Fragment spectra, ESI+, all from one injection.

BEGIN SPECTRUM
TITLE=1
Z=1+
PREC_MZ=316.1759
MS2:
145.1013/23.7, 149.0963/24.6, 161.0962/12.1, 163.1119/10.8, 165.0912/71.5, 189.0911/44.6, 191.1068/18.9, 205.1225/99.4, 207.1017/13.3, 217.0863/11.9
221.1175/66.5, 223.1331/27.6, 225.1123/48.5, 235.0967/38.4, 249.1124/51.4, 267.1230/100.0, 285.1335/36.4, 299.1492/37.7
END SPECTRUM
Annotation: Likely formula C15H22O6 ([M+NH4]+, ion C15H26NO6+). Estimated probability 0.99. Elutes at 8.5 min.
Fragment ions: 145.1013 C11H13+; 149.0963 C10H13O+; 161.0962 C11H13O+; 163.1119 C11H15O+; 165.0912 C10H13O2+; 189.0911 C12H13O2+; 191.1068 C12H15O2+; 205.1225 C13H17O2+; 207.1017 C12H15O3+; 217.0863 C13H13O3+ loss of C2H13NO3; 221.1175 C13H17O3+ loss of C2H9NO3; 223.1331 C13H19O3+ loss of C2H7NO3; 225.1123 C12H17O4+ loss of C3H9NO2; 235.0967 C13H15O4+ loss of C2H11NO2; 249.1124 C14H17O4+ loss of CH9NO2; 267.1230 C14H19O5+ loss of CH7NO; 285.1335 C14H21O6+ loss of CH5N; 299.1492 C15H23O6+ loss of NH3

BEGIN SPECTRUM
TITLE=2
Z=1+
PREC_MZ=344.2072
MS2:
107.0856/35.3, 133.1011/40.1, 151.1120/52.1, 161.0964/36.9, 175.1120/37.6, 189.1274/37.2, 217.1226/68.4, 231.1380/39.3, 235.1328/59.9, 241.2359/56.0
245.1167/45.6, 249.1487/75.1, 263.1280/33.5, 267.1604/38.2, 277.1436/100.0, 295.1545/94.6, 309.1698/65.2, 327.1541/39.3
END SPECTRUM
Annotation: The ion is C17H30NO6+. Estimated probability 1.00. Elutes at 8.5 min.
Fragment ions: 107.0856 C8H11+; 133.1011 C10H13+; 151.1120 C10H15O+; 161.0964 C11H13O+; 175.1120 C12H15O+; 189.1274 C13H17O+; 217.1226 C14H17O2+; 231.1380 C15H19O2+; 235.1328 C14H19O3+; 245.1167 C15H17O3+ loss of C2H13NO3; 249.1487 C15H21O3+ loss of C2H9NO3; 263.1280 C15H19O4+ loss of C2H11NO2; 277.1436 C16H21O4+ loss of CH9NO2; 295.1545 C16H23O5+ loss of CH7NO; 309.1698 C17H25O5+ loss of H2O + NH3

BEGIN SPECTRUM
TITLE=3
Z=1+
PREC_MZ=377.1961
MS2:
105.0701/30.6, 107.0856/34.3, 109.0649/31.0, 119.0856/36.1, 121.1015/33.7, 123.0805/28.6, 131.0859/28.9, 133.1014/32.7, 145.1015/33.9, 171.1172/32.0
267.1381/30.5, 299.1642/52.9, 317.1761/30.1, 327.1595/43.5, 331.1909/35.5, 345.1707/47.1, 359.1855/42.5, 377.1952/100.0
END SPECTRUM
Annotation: The ion is C21H29O6+. Estimated probability 1.00. Elutes at 8.5 min.
Fragment ions: 105.0701 C8H9+; 107.0856 C8H11+; 109.0649 C7H9O+; 119.0856 C9H11+; 121.1015 C9H13+; 123.0805 C8H11O+; 131.0859 C10H11+; 133.1014 C10H13+; 145.1015 C11H13+; 171.1172 C13H15+; 267.1381 C18H19O2+; 299.1642 C19H23O3+ loss of C2H6O3; 317.1761 C19H25O4+ loss of C2H4O2; 327.1595 C20H23O4+ loss of CH6O2; 331.1909 C20H27O4+ loss of CH2O2; 345.1707 C20H25O5+ loss of CH4O; 359.1855 C21H27O5+ loss of H2O; 377.1952 precursor

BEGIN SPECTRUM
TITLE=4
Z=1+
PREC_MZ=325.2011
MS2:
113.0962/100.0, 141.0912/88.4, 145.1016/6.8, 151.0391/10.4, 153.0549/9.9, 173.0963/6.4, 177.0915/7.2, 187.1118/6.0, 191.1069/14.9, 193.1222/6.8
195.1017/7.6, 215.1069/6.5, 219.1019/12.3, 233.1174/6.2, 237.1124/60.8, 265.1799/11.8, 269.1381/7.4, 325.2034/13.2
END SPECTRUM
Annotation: The ion is C18H29O5+. Estimated probability 0.91. Elutes at 8.5 min.
Fragment ions: 113.0962 C7H13O+; 141.0912 C8H13O2+; 145.1016 C11H13+; 151.0391 C8H7O3+; 153.0549 C8H9O3+; 173.0963 C12H13O+; 177.0915 C11H13O2+; 191.1069 C12H15O2+; 193.1222 C12H17O2+; 195.1017 C11H15O3+; 237.1124 C13H17O4+ loss of C5H12O; 265.1799 C16H25O3+ loss of C2H4O2; 269.1381 C14H21O5+ loss of C4H8; 325.2034 precursor

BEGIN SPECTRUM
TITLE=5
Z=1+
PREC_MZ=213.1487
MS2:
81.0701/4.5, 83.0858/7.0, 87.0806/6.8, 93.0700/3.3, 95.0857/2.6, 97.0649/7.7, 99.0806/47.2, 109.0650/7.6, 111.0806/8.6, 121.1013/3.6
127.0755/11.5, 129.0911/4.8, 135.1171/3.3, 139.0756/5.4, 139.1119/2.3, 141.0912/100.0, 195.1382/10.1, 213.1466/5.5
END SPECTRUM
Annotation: The ion is C12H21O3+. Estimated probability 1.00. Elutes at 8.6 min.
Fragment ions: 81.0701 C6H9+; 83.0858 C6H11+; 87.0806 C5H11O+; 97.0649 C6H9O+; 99.0806 C6H11O+; 109.0650 C7H9O+; 111.0806 C7H11O+; 127.0755 C7H11O2+ loss of C5H10O; 129.0911 C7H13O2+ loss of C5H8O; 139.0756 C8H11O2+ loss of C4H10O; 141.0912 C8H13O2+ loss of C4H8O; 195.1382 C12H19O2+ loss of H2O; 213.1466 precursor

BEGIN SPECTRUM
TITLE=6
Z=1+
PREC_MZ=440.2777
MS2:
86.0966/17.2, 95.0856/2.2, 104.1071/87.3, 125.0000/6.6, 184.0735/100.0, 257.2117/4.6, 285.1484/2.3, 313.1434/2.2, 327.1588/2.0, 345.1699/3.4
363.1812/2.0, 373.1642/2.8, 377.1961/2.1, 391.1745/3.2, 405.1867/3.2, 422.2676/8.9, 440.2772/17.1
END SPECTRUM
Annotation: lysophosphatidylcholine; LPC 12:0; C20H42NO7P; [M+H]+. Elutes at 8.6 min.
Fragment ions: 86.0966 C5H12N+; 104.1071 C5H14NO+; 125.0000 C2H6O4P+; 184.0735 C5H15NO4P+; 257.2117 C15H29O3+; 422.2676 C20H41NO6P+ loss of H2O; 440.2772 precursor

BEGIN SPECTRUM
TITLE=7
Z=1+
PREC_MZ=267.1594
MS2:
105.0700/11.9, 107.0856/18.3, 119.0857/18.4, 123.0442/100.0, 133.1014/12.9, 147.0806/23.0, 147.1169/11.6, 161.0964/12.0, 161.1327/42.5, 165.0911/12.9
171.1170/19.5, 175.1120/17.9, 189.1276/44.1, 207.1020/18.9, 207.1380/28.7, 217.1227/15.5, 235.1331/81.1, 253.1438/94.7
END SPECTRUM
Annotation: The ion is C15H23O4+. Estimated probability 1.00. Elutes at 8.6 min.
Fragment ions: 105.0700 C8H9+; 107.0856 C8H11+; 119.0857 C9H11+; 123.0442 C7H7O2+; 133.1014 C10H13+; 147.0806 C10H11O+; 147.1169 C11H15+; 161.0964 C11H13O+; 161.1327 C12H17+; 165.0911 C10H13O2+; 171.1170 C13H15+ loss of C2H8O4; 175.1120 C12H15O+ loss of C3H8O3; 189.1276 C13H17O+ loss of C2H6O3; 207.1020 C12H15O3+ loss of C3H8O; 207.1380 C13H19O2+ loss of C2H4O2; 217.1227 C14H17O2+ loss of CH6O2; 235.1331 C14H19O3+ loss of CH4O; 253.1438 C14H21O4+ loss of CH2

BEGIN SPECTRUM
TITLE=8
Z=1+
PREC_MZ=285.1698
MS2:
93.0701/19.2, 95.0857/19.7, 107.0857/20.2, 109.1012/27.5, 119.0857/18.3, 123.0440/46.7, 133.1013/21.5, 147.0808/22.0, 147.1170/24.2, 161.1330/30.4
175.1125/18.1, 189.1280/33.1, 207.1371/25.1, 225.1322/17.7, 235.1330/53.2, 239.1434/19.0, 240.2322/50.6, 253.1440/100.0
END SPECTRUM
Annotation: Likely formula C15H24O5 ([M+H]+, ion C15H25O5+). Estimated probability 0.90. Elutes at 8.6 min.
Fragment ions: 93.0701 C7H9+; 95.0857 C7H11+; 107.0857 C8H11+; 109.1012 C8H13+; 119.0857 C9H11+; 123.0440 C7H7O2+; 133.1013 C10H13+; 147.0808 C10H11O+; 147.1170 C11H15+; 161.1330 C12H17+; 175.1125 C12H15O+; 189.1280 C13H17O+ loss of C2H8O4; 235.1330 C14H19O3+ loss of CH6O2; 253.1440 C14H21O4+ loss of CH4O

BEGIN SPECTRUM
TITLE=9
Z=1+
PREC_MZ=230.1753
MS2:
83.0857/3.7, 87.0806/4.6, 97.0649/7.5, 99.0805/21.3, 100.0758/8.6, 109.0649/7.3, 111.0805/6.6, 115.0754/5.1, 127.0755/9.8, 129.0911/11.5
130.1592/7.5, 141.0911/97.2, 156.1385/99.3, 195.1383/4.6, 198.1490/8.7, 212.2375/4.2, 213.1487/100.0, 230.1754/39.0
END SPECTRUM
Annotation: The ion is C12H24NO3+. Estimated probability 1.00. Elutes at 8.6 min.
Fragment ions: 87.0806 C5H11O+; 97.0649 C6H9O+; 99.0805 C6H11O+; 109.0649 C7H9O+; 111.0805 C7H11O+; 115.0754 C6H11O2+; 127.0755 C7H11O2+; 129.0911 C7H13O2+; 141.0911 C8H13O2+ loss of C4H11NO; 156.1385 C9H18NO+ loss of C3H6O2; 195.1383 C12H19O2+ loss of H2O + NH3; 198.1490 C11H20NO2+ loss of CH4O; 213.1487 C12H21O3+ loss of NH3; 230.1754 precursor

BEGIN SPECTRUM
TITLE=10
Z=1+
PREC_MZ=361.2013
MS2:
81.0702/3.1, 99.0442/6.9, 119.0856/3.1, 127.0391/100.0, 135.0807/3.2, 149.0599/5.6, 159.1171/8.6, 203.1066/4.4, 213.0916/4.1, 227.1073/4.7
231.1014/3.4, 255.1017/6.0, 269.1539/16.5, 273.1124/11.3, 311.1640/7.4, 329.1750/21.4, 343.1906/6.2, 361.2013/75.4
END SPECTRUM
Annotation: The ion is C21H29O5+. Estimated probability 0.98. Elutes at 8.6 min.
Fragment ions: 99.0442 C5H7O2+; 127.0391 C6H7O3+; 149.0599 C9H9O2+; 159.1171 C12H15+; 203.1066 C13H15O2+; 213.0916 C14H13O2+; 227.1073 C15H15O2+; 269.1539 C18H21O2+ loss of C3H8O3; 273.1124 C16H17O4+ loss of C5H12O; 311.1640 C20H23O3+ loss of CH6O2; 329.1750 C20H25O4+ loss of CH4O; 343.1906 C21H27O4+ loss of H2O; 361.2013 precursor

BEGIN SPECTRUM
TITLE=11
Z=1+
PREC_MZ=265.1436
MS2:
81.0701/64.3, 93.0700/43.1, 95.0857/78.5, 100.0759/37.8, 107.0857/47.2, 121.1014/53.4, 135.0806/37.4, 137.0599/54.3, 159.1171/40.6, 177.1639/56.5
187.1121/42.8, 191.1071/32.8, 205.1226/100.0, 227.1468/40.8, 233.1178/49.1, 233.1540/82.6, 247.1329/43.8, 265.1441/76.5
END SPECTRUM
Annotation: The ion is C15H21O4+. Estimated probability 1.00. Elutes at 8.6 min.
Fragment ions: 81.0701 C6H9+; 93.0700 C7H9+; 95.0857 C7H11+; 107.0857 C8H11+; 121.1014 C9H13+; 135.0806 C9H11O+; 137.0599 C8H9O2+; 159.1171 C12H15+; 177.1639 C13H21+ loss of C2O4; 187.1121 C13H15O+ loss of C2H6O3; 191.1071 C12H15O2+ loss of C3H6O2; 205.1226 C13H17O2+ loss of C2H4O2; 233.1178 C14H17O3+ loss of CH4O; 247.1329 C15H19O3+ loss of H2O; 265.1441 precursor

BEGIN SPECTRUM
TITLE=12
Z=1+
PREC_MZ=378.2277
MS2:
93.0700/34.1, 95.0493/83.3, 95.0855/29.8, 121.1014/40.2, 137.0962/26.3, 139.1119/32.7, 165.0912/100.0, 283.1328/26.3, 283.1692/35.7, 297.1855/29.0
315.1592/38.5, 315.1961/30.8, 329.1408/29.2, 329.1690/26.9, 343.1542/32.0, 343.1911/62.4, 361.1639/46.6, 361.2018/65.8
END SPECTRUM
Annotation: Likely formula C21H28O5 ([M+NH4]+, ion C21H32NO5+). Estimated probability 0.93. Elutes at 8.7 min.
Fragment ions: 93.0700 C7H9+; 95.0493 C6H7O+; 95.0855 C7H11+; 121.1014 C9H13+; 137.0962 C9H13O+; 139.1119 C9H15O+; 165.0912 C10H13O2+; 283.1328 C18H19O3+ loss of C3H13NO2; 283.1692 C19H23O2+ loss of C2H9NO3; 297.1855 C20H25O2+ loss of CH7NO3; 315.1592 C19H23O4+ loss of C2H9NO; 315.1961 C20H27O3+ loss of CH5NO2; 343.1911 C21H27O4+ loss of H2O + NH3; 361.2018 C21H29O5+ loss of NH3

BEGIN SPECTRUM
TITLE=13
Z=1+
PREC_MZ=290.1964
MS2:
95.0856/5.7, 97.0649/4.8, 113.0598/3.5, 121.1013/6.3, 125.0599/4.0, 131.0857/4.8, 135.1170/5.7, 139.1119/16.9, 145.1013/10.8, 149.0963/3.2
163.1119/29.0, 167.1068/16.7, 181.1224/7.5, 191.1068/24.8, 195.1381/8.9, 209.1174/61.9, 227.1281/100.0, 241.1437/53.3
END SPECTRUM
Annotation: The ion is C14H28NO5+. Estimated probability 1.00. Elutes at 8.7 min.
Fragment ions: 95.0856 C7H11+; 97.0649 C6H9O+; 121.1013 C9H13+; 125.0599 C7H9O2+; 131.0857 C10H11+; 135.1170 C10H15+; 139.1119 C9H15O+; 145.1013 C11H13+; 163.1119 C11H15O+; 181.1224 C11H17O2+; 191.1068 C12H15O2+ loss of C2H13NO3; 195.1381 C12H19O2+ loss of C2H9NO3; 209.1174 C12H17O3+ loss of C2H11NO2; 227.1281 C12H19O4+ loss of C2H9NO; 241.1437 C13H21O4+ loss of CH7NO

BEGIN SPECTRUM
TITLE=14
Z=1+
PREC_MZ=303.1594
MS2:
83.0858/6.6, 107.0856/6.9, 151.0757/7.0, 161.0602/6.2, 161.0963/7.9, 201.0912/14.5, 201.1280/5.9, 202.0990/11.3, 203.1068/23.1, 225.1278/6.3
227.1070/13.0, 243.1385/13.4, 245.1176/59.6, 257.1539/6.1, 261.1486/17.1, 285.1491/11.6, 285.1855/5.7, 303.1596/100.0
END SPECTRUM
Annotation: The ion is C18H23O4+. Estimated probability 1.00. Elutes at 8.7 min.
Fragment ions: 83.0858 C6H11+; 107.0856 C8H11+; 151.0757 C9H11O2+; 161.0602 C10H9O2+; 161.0963 C11H13O+; 201.0912 C13H13O2+; 201.1280 C14H17O+; 202.0990 C13H14O2+•; 203.1068 C13H15O2+; 225.1278 C16H17O+ loss of C2H6O3; 227.1070 C15H15O2+ loss of C3H8O2; 243.1385 C16H19O2+ loss of C2H4O2; 245.1176 C15H17O3+ loss of C3H6O; 257.1539 C17H21O2+ loss of CH2O2; 261.1486 C16H21O3+ loss of C2H2O; 285.1491 C18H21O3+ loss of H2O; 303.1596 precursor

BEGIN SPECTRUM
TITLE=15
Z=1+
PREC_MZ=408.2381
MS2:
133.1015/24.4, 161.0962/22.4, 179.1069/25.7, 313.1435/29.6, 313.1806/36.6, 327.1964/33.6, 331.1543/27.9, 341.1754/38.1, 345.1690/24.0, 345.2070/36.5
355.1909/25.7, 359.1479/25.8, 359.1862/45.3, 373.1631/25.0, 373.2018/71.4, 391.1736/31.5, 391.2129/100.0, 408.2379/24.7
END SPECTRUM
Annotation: Likely formula C22H30O6 ([M+NH4]+, ion C22H34NO6+). Estimated probability 0.96. Elutes at 8.7 min.
Possible structures for C22H30O6 [M+NH4]+ (probability): Neoquassin, COC1=CC(C)C2CC3OC(O)CC4C(C)=C(OC)C(=O)C(C2(C)C1=O)C34C: 11%; something else: 89%
Fragment ions: 133.1015 C10H13+; 161.0962 C11H13O+; 179.1069 C11H15O2+; 313.1435 C19H21O4+ loss of C3H13NO2; 313.1806 C20H25O3+ loss of C2H9NO3; 327.1964 C21H27O3+ loss of CH7NO3; 331.1543 C19H23O5+ loss of C3H11NO; 341.1754 C21H25O4+ loss of CH9NO2; 345.1690 C20H25O5+ loss of C2H9NO; 345.2070 C21H29O4+ loss of CH5NO2; 355.1909 C22H27O4+ loss of 2 H2O + NH3; 359.1862 C21H27O5+ loss of CH7NO; 373.2018 C22H29O5+ loss of H2O + NH3; 391.2129 C22H31O6+ loss of NH3; 408.2379 precursor

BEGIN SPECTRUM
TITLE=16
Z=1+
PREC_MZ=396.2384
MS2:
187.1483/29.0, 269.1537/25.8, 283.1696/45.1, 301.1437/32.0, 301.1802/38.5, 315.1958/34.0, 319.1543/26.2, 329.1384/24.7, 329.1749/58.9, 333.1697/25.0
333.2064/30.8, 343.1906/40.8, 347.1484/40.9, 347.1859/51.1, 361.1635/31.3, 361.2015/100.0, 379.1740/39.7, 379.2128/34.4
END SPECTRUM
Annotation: Likely formula C21H30O6 ([M+NH4]+, ion C21H34NO6+). Estimated probability 0.95. Elutes at 8.7 min.
Fragment ions: 187.1483 C14H19+; 269.1537 C18H21O2+; 283.1696 C19H23O2+; 301.1437 C18H21O4+ loss of C3H13NO2; 301.1802 C19H25O3+ loss of C2H9NO3; 315.1958 C20H27O3+ loss of CH7NO3; 319.1543 C18H23O5+ loss of C3H11NO; 329.1749 C20H25O4+ loss of CH9NO2; 333.1697 C19H25O5+ loss of C2H9NO; 333.2064 C20H29O4+ loss of CH5NO2; 343.1906 C21H27O4+ loss of 2 H2O + NH3; 347.1859 C20H27O5+ loss of CH7NO; 361.2015 C21H29O5+ loss of H2O + NH3; 379.2128 C21H31O6+ loss of NH3

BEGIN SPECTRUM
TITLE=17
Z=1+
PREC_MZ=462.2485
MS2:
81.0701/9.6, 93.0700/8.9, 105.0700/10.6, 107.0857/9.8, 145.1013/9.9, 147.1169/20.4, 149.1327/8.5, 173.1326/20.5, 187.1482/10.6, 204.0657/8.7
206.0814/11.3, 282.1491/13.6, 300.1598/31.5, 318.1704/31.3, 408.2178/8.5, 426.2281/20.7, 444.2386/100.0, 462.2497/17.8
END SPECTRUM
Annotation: Likely formula C25H35NO7 ([M+H]+, ion C25H36NO7+). Estimated probability 0.72. Elutes at 8.7 min.
Fragment ions: 81.0701 C6H9+; 93.0700 C7H9+; 105.0700 C8H9+; 107.0857 C8H11+; 145.1013 C11H13+; 147.1169 C11H15+; 149.1327 C11H17+; 173.1326 C13H17+; 187.1482 C14H19+; 204.0657 C11H10NO3+; 206.0814 C11H12NO3+; 282.1491 C18H20NO2+; 300.1598 C18H22NO3+; 318.1704 C18H24NO4+; 408.2178 C25H30NO4+ loss of 3 H2O; 426.2281 C25H32NO5+ loss of 2 H2O; 444.2386 C25H34NO6+ loss of H2O; 462.2497 precursor

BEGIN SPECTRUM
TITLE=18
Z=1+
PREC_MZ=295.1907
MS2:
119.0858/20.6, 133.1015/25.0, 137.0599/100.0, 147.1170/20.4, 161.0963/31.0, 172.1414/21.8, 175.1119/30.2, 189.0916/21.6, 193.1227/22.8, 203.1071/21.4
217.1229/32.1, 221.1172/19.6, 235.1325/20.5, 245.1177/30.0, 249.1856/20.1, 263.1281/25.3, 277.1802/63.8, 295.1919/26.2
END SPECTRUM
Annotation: The ion is C17H27O4+. Estimated probability 1.00. Elutes at 8.7 min.
Fragment ions: 119.0858 C9H11+; 133.1015 C10H13+; 137.0599 C8H9O2+; 147.1170 C11H15+; 161.0963 C11H13O+; 175.1119 C12H15O+; 193.1227 C12H17O2+; 217.1229 C14H17O2+ loss of C3H10O2; 221.1172 C13H17O3+ loss of C4H10O; 235.1325 C14H19O3+ loss of C3H8O; 249.1856 C16H25O2+ loss of CH2O2; 277.1802 C17H25O3+ loss of H2O; 295.1919 precursor

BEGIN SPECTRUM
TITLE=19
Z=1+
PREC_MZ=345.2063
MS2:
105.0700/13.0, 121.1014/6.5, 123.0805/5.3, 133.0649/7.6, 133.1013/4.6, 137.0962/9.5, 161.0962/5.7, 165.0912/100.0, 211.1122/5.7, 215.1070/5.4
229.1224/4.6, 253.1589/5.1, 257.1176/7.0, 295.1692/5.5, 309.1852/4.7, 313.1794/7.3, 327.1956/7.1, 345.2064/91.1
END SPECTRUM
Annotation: The ion is C21H29O4+. Estimated probability 1.00. Elutes at 8.8 min.
Fragment ions: 105.0700 C8H9+; 121.1014 C9H13+; 123.0805 C8H11O+; 133.0649 C9H9O+; 133.1013 C10H13+; 137.0962 C9H13O+; 161.0962 C11H13O+; 165.0912 C10H13O2+; 211.1122 C15H15O+; 215.1070 C14H15O2+; 229.1224 C15H17O2+; 253.1589 C18H21O+ loss of C3H8O3; 257.1176 C16H17O3+ loss of C5H12O; 295.1692 C20H23O2+ loss of CH6O2; 309.1852 C21H25O2+ loss of 2 H2O; 313.1794 C20H25O3+ loss of CH4O; 327.1956 C21H27O3+ loss of H2O; 345.2064 precursor

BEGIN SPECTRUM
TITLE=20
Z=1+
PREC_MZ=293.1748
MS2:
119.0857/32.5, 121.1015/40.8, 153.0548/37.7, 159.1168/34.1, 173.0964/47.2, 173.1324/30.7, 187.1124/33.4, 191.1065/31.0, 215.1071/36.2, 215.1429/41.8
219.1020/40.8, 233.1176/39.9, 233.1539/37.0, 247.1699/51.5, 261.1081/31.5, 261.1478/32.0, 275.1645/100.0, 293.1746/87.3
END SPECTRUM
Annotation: The ion is C17H25O4+. Estimated probability 0.99. Elutes at 8.8 min.
Fragment ions: 119.0857 C9H11+; 121.1015 C9H13+; 153.0548 C8H9O3+; 159.1168 C12H15+; 173.0964 C12H13O+; 173.1324 C13H17+; 187.1124 C13H15O+; 191.1065 C12H15O2+; 215.1071 C14H15O2+ loss of C3H10O2; 215.1429 C15H19O+ loss of C2H6O3; 219.1020 C13H15O3+ loss of C4H10O; 233.1176 C14H17O3+ loss of C3H8O; 233.1539 C15H21O2+ loss of C2H4O2; 247.1699 C16H23O2+ loss of CH2O2; 261.1478 C16H21O3+ loss of CH4O; 275.1645 C17H23O3+ loss of H2O; 293.1746 precursor

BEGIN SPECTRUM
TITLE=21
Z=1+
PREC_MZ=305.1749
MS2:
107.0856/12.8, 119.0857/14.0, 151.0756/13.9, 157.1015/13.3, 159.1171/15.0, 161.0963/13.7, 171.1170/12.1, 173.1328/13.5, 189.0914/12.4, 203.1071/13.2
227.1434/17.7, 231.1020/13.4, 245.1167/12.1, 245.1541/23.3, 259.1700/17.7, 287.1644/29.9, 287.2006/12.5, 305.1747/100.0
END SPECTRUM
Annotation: The ion is C18H25O4+. Estimated probability 1.00. Elutes at 8.8 min.
Fragment ions: 107.0856 C8H11+; 119.0857 C9H11+; 151.0756 C9H11O2+; 157.1015 C12H13+; 159.1171 C12H15+; 161.0963 C11H13O+; 171.1170 C13H15+; 173.1328 C13H17+; 189.0914 C12H13O2+; 203.1071 C13H15O2+; 227.1434 C16H19O+ loss of C2H6O3; 231.1020 C14H15O3+ loss of C4H10O; 245.1167 C15H17O3+ loss of C3H8O; 245.1541 C16H21O2+ loss of C2H4O2; 259.1700 C17H23O2+ loss of CH2O2; 287.1644 C18H23O3+ loss of H2O; 305.1747 precursor

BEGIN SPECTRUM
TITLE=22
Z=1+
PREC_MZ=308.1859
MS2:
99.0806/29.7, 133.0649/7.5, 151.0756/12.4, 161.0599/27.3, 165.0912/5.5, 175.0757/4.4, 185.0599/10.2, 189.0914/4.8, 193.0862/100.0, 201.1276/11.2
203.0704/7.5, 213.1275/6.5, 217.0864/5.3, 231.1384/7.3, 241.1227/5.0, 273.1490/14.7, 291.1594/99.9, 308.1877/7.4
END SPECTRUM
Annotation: Likely formula C17H22O4 ([M+NH4]+, ion C17H26NO4+). Estimated probability 0.99. Elutes at 8.8 min.
Fragment ions: 99.0806 C6H11O+; 133.0649 C9H9O+; 151.0756 C9H11O2+; 161.0599 C10H9O2+; 165.0912 C10H13O2+; 175.0757 C11H11O2+; 189.0914 C12H13O2+; 193.0862 C11H13O3+; 201.1276 C14H17O+; 213.1275 C15H17O+ loss of C2H9NO3; 231.1384 C15H19O2+ loss of C2H7NO2; 241.1227 C16H17O2+ loss of CH9NO2; 273.1490 C17H21O3+ loss of H2O + NH3; 291.1594 C17H23O4+ loss of NH3; 308.1877 precursor

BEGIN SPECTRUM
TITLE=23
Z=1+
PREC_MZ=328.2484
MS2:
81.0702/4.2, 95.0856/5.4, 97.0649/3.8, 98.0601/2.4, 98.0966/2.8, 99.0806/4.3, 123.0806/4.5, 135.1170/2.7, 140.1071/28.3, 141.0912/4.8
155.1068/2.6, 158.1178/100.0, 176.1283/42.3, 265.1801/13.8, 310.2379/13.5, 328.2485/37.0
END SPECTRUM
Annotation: [M+H]+ of C18H33NO4; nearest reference CC(C)CC1NC(=O)CCCCCCCC(C)OC(=O)CC1O, or a close isomer. Elutes at 8.9 min.
Fragment ions: 123.0806 C8H11O+; 135.1170 C10H15+; 140.1071 C8H14NO+; 158.1178 C8H16NO2+; 176.1283 C8H18NO3+; 310.2379 C18H32NO3+ loss of H2O; 328.2485 precursor

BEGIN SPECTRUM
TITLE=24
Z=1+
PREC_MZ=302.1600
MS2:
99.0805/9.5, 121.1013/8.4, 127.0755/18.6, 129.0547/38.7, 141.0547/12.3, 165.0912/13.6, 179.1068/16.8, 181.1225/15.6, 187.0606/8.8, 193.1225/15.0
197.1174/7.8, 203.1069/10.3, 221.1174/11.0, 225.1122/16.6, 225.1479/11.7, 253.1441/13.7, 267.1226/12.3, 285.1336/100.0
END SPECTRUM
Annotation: Likely formula C14H20O6 ([M+NH4]+, ion C14H24NO6+). Estimated probability 0.94. Elutes at 8.9 min.
Fragment ions: 99.0805 C6H11O+; 121.1013 C9H13+; 127.0755 C7H11O2+; 129.0547 C6H9O3+; 141.0547 C7H9O3+; 165.0912 C10H13O2+; 179.1068 C11H15O2+; 181.1225 C11H17O2+; 187.0606 C8H11O5+; 193.1225 C12H17O2+; 197.1174 C11H17O3+; 203.1069 C13H15O2+ loss of CH9NO4; 221.1174 C13H17O3+ loss of CH7NO3; 225.1122 C12H17O4+ loss of C2H7NO2; 225.1479 C13H21O3+ loss of CH3NO3; 267.1226 C14H19O5+ loss of H2O + NH3; 285.1336 C14H21O6+ loss of NH3

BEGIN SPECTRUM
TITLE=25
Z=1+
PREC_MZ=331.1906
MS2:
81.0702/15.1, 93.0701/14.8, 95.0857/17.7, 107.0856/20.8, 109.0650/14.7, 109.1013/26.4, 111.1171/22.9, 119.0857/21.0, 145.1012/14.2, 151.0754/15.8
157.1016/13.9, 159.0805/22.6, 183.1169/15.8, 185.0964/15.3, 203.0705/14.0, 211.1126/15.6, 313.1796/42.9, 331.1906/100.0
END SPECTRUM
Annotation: The ion is C20H27O4+. Estimated probability 1.00. Elutes at 8.9 min.
Fragment ions: 81.0702 C6H9+; 93.0701 C7H9+; 95.0857 C7H11+; 107.0856 C8H11+; 109.0650 C7H9O+; 109.1013 C8H13+; 111.1171 C8H15+; 119.0857 C9H11+; 145.1012 C11H13+; 151.0754 C9H11O2+; 157.1016 C12H13+; 159.0805 C11H11O+; 183.1169 C14H15+; 185.0964 C13H13O+; 203.0705 C12H11O3+; 211.1126 C15H15O+; 313.1796 C20H25O3+ loss of H2O; 331.1906 precursor

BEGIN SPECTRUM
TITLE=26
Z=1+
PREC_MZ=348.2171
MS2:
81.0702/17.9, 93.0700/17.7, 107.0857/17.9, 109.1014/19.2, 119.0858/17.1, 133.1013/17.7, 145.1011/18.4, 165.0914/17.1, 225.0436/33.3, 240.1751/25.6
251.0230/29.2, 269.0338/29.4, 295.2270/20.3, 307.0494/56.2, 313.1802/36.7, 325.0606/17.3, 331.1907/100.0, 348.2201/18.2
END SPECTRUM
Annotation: The ion is C20H30NO4+. Estimated probability 0.98. Elutes at 8.9 min.
Fragment ions: 81.0702 C6H9+; 93.0700 C7H9+; 107.0857 C8H11+; 109.1014 C8H13+; 119.0858 C9H11+; 133.1013 C10H13+; 145.1011 C11H13+; 165.0914 C10H13O2+; 240.1751 C17H22N+; 313.1802 C20H25O3+ loss of H2O + NH3; 331.1907 C20H27O4+ loss of NH3; 348.2201 precursor

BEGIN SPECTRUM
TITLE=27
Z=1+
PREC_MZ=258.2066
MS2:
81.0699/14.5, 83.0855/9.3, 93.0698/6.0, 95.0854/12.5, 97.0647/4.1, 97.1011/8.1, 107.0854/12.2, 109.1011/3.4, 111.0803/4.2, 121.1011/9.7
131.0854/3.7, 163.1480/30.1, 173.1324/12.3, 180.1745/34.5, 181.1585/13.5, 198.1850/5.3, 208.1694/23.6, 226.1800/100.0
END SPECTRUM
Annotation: The ion is C14H28NO3+. Estimated probability 1.00. Elutes at 8.9 min.
Fragment ions: 81.0699 C6H9+; 83.0855 C6H11+; 93.0698 C7H9+; 95.0854 C7H11+; 97.0647 C6H9O+; 97.1011 C7H13+; 107.0854 C8H11+; 111.0803 C7H11O+; 121.1011 C9H13+; 163.1480 C12H19+ loss of C2H9NO3; 173.1324 C13H17+ loss of CH11NO3; 180.1745 C12H22N+ loss of C2H6O3; 181.1585 C12H21O+ loss of C2H7NO2; 198.1850 C12H24NO+ loss of C2H4O2; 208.1694 C13H22NO+ loss of CH6O2; 226.1800 C13H24NO2+ loss of CH4O

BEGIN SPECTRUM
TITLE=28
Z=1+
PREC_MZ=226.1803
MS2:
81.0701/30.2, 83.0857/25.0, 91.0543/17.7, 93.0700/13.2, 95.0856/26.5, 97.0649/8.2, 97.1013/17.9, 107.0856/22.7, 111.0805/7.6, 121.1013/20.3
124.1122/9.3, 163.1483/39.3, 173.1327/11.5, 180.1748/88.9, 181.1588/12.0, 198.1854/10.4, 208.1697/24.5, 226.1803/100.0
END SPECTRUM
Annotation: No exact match. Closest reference: Brassylic acid, O=C(O)CCCCCCCCCCCC(=O)O ([M+H-H2O]+ 227.1642), shifted by -0.9840 (+HN -O). (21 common, 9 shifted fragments) Ion formula C13H24NO2+. Likely change: O replaced by NH (such as acid to amide). The scaffold is a hypothesis. Possibly an in-source product of scan 27. Elutes at 8.9 min.
Fragment ions: 81.0701 C6H9+; 83.0857 C6H11+; 91.0543 C7H7+; 93.0700 C7H9+; 95.0856 C7H11+; 97.0649 C6H9O+; 97.1013 C7H13+; 107.0856 C8H11+; 111.0805 C7H11O+; 121.1013 C9H13+; 124.1122 C8H14N+; 163.1483 C12H19+ loss of CH5NO2; 173.1327 C13H17+ loss of 2 H2O + NH3; 180.1748 C12H22N+ loss of CH2O2; 181.1588 C12H21O+ loss of CH3NO; 208.1697 C13H22NO+ loss of H2O; 226.1803 precursor

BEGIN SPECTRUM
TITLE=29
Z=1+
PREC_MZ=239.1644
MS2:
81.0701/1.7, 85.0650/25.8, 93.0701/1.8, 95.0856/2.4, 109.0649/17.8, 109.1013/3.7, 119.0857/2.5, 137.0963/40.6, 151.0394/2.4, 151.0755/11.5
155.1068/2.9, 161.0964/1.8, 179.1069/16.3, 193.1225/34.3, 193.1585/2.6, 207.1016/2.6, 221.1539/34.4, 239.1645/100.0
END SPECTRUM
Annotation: The ion is C14H23O3+. Estimated probability 1.00. Elutes at 8.9 min.
Fragment ions: 81.0701 C6H9+; 85.0650 C5H9O+; 93.0701 C7H9+; 95.0856 C7H11+; 109.0649 C7H9O+; 109.1013 C8H13+; 119.0857 C9H11+; 137.0963 C9H13O+; 151.0755 C9H11O2+ loss of C5H12O; 155.1068 C9H15O2+ loss of C5H8O; 161.0964 C11H13O+ loss of C3H10O2; 179.1069 C11H15O2+ loss of C3H8O; 193.1225 C12H17O2+ loss of C2H6O; 193.1585 C13H21O+ loss of CH2O2; 221.1539 C14H21O2+ loss of H2O; 239.1645 precursor

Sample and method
Source given for the study: Ocean Environmental Samples
Mass spectrometer: Q Exactive
Run details: method: Q Exactive LC-MS
Project: 220420 PlumesBlooms EnvMetabOrbi
Repository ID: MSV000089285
